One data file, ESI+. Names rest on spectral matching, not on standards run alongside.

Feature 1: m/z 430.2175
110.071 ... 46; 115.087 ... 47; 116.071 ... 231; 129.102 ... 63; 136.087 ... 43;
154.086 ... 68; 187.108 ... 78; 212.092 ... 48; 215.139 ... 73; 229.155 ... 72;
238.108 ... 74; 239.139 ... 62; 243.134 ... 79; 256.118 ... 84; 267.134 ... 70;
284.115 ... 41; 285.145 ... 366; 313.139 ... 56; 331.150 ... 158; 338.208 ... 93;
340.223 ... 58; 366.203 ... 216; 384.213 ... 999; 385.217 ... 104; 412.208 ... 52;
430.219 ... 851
Ion C19H32N3O8+, likely [M+H]+ of C19H31N3O8; structure open. Class: Carboxylic acids and derivatives. RT = 1.9 min

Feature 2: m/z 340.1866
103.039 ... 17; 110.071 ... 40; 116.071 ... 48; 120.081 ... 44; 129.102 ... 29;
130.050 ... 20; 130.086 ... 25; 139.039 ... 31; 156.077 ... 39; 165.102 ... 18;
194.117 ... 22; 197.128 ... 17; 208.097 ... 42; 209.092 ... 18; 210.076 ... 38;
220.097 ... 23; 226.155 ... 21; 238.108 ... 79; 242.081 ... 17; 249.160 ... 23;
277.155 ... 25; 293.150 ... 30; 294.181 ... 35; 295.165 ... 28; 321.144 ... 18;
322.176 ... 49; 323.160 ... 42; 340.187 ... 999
The ion is C16H26N3O5+. RT = 2.0 min

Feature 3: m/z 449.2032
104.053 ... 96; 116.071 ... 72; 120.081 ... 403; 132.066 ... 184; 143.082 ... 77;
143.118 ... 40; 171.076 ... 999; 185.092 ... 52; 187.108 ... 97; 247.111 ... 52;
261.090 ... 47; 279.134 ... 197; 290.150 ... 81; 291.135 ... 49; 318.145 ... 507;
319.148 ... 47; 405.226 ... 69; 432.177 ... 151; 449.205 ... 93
Ion C21H29N4O7+, likely [M+H]+ of C21H28N4O7; structure open. Class: Carboxylic acids and derivatives. RT = 1.7 min

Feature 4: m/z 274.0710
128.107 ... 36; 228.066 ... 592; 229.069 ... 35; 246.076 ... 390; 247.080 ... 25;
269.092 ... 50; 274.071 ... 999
Ion C14H12NO5+, likely [M+H]+ of C14H11NO5; structure open. RT = 2.0 min

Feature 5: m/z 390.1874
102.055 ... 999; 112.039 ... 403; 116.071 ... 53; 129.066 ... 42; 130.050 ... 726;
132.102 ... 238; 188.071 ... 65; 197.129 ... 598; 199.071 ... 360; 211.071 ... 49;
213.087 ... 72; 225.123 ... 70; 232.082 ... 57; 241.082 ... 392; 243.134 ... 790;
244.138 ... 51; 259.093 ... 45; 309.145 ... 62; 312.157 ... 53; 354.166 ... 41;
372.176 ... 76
Ion C16H28N3O8+, likely [M+H]+ of C16H27N3O8; structure open. RT = 2.0 min

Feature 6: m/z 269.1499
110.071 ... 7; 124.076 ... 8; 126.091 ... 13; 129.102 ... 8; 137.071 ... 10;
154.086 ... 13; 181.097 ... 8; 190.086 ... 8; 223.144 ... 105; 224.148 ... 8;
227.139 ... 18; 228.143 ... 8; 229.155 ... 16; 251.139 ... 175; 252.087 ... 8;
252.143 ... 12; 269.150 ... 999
Ion C13H21N2O4+, likely [M+H]+ of C13H20N2O4; structure open. RT = 2.0 min

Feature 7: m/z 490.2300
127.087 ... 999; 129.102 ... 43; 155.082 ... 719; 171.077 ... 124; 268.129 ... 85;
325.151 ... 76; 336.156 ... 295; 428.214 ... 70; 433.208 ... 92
Ion C23H32N5O7+, likely [M+H]+ of C23H31N5O7; structure open. Class: Polypeptides. RT = 2.1 min.
Chance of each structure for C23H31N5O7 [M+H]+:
- NCC(=O)N1CCCC1C(=O)N1CC(O)CC1C(=O)NCC(=O)NC(Cc1ccccc1)C(=O)O (in silico) (19%)
- other (81%)

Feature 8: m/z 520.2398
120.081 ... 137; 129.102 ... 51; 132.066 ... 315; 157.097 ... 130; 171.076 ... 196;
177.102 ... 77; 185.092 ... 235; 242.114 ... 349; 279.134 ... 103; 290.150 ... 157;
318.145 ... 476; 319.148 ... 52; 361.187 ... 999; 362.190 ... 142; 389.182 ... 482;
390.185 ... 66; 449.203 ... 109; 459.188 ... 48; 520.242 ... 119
Ion C24H34N5O8+, likely [M+H]+ of C24H33N5O8; structure open. Class: Carboxylic acids and derivatives. RT = 1.8 min.
Chance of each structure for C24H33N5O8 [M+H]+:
- CC(N)C(=O)N1CC(O)CC1C(=O)NCC(=O)NC(Cc1ccccc1)C(=O)N1CC(O)CC1C(=O)O (in silico) (17%)
- other (83%)

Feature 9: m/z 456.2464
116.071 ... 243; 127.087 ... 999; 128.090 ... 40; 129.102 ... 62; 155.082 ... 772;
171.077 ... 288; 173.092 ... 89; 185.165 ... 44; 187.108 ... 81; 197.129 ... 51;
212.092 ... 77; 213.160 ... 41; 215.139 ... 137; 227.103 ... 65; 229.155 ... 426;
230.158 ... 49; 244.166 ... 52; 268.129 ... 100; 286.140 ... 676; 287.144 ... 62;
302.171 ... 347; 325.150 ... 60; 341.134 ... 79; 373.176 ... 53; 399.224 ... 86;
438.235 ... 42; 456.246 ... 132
Ion C20H34N5O7+, likely [M+H]+ of C20H33N5O7; structure open. RT = 1.9 min

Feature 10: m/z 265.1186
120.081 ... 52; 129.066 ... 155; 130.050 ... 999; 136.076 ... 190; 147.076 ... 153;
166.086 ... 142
Putatively Phenylacetylglutamine (C13H16N2O4, [M+H]+): NC(=O)CCC(NC(=O)Cc1ccccc1)C(=O)O. (Organic acids and derivatives > Carboxylic acids and derivatives). RT = 1.8 min

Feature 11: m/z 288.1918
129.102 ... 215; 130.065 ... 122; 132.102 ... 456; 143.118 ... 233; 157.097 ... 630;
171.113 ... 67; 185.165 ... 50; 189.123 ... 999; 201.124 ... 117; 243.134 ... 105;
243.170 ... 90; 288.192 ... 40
Ion C13H26N3O4+, likely [M+H]+ of C13H25N3O4; structure open. Class: Polypeptides. RT = 2.0 min.
Chance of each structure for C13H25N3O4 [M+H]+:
- Val-Gly-Ile, CCC(C)C(NC(=O)CNC(=O)C(N)C(C)C)C(=O)O (16%)
- Val-Gly-Leu, CC(C)CC(NC(=O)CNC(=O)C(N)C(C)C)C(=O)O (4%)
- other (80%)

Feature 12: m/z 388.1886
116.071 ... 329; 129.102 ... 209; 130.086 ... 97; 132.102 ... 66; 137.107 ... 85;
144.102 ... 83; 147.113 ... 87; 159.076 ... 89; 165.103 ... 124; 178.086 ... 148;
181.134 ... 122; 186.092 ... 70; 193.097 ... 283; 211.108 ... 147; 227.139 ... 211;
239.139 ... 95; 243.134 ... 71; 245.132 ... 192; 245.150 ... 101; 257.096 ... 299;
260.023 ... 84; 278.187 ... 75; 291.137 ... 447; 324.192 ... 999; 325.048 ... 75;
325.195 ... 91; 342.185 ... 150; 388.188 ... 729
Ion C17H30N3O5S+, likely [M+H]+ of C17H29N3O5S; structure open. Class: Carboxylic acids and derivatives. RT = 2.1 min

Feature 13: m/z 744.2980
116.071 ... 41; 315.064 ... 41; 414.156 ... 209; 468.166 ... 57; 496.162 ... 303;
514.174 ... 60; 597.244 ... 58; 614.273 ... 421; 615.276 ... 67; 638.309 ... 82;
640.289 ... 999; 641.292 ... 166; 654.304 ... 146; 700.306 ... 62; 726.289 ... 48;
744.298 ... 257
No confident match or formula. RT = 1.8 min

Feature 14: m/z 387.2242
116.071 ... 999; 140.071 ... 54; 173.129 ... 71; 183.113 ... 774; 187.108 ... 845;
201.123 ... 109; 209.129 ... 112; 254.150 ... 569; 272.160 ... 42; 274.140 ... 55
Ion C17H31N4O6+, likely [M+H]+ of C17H30N4O6; structure open. Class: Polypeptides. RT = 1.7 min

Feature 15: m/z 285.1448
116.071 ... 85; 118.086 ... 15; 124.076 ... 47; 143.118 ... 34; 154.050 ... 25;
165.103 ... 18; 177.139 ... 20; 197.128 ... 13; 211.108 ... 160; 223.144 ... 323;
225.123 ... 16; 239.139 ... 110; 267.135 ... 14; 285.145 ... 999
The ion is C13H21N2O5+. RT = 1.8 min

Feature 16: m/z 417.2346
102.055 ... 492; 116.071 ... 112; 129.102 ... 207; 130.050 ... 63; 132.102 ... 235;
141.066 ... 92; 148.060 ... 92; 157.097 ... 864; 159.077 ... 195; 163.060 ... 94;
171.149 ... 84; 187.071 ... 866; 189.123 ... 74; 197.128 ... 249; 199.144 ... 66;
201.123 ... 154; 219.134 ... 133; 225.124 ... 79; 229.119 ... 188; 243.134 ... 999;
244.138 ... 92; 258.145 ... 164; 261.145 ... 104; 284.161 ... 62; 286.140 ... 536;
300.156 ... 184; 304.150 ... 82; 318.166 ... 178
Ion C18H33N4O7+, likely [M+H]+ of C18H32N4O7; structure open. RT = 1.9 min

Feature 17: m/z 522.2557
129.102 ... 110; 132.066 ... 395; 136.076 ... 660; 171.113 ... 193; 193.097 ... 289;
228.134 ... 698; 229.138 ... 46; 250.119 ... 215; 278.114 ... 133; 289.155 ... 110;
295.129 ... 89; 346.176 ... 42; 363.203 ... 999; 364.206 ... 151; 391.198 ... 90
Ion C24H36N5O8+, likely [M+H]+ of C24H35N5O8; structure open. RT = 1.7 min

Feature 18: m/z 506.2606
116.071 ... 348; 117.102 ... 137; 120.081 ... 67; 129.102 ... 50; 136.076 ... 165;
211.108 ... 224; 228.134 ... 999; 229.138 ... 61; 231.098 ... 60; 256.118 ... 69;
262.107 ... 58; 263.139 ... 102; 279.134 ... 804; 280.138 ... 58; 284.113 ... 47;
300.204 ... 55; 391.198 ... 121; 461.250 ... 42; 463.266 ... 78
Ion C24H36N5O7+, likely [M+H]+ of C24H35N5O7; structure open. Class: Carboxylic acids and derivatives. RT = 2.0 min

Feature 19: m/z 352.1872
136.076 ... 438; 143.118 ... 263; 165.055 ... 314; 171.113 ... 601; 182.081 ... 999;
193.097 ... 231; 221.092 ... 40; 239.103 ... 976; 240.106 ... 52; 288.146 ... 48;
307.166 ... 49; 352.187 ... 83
Ion C17H26N3O5+, likely [M+H]+ of C17H25N3O5; structure open. Class: Polypeptides. RT = 1.8 min.
Chance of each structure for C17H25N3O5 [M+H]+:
- Leu-Gly-Tyr, CC(C)CC(N)C(=O)NCC(=O)NC(Cc1ccc(O)cc1)C(=O)O (51%)
- Ile-Gly-Tyr, CCC(C)C(N)C(=O)NCC(=O)NC(Cc1ccc(O)cc1)C(=O)O (7%)
- Gly-Leu-Tyr, CC(C)CC(NC(=O)CN)C(=O)NC(Cc1ccc(O)cc1)C(=O)O (4%)
- other (38%)

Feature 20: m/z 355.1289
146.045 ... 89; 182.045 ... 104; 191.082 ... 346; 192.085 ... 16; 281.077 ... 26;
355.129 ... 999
Best formula C19H18N2O5 as [M+H]+; not identified further. RT = 1.7 min

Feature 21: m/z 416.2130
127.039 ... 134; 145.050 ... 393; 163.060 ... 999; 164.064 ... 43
Ion C16H34NO11+, likely [M+NH4]+ of C16H30O11; structure open. RT = 1.8 min.
Chance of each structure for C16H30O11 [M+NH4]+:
- CCCCOC1OC(CO)C(OC2OC(CO)C(O)C(O)C2O)C(O)C1O (9%)
- CC(C)(C)OC1OC(COC2OC(CO)C(O)C(O)C2O)C(O)C(O)C1O (4%)
- other (87%)

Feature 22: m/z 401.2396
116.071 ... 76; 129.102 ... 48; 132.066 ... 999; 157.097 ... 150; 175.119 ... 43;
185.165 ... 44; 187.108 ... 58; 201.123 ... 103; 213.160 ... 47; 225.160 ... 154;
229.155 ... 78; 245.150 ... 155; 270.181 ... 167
Ion C18H33N4O6+, likely [M+H]+ of C18H32N4O6; structure open. RT = 2.0 min

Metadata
Organism: Streptomyces sp. YR375
MS platform: Q Exactive
Study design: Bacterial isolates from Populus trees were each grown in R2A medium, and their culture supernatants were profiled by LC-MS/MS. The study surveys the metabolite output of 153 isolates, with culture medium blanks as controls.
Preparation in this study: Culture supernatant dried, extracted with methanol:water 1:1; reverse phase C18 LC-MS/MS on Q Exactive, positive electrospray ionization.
Medium: R2A
Material: culture supernatant
Strain: Streptomyces sp. YR375
Method: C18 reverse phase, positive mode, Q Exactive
Extract: methanol-water (1:1)
Data set: Populus trees 153 microbial isolates
Accession: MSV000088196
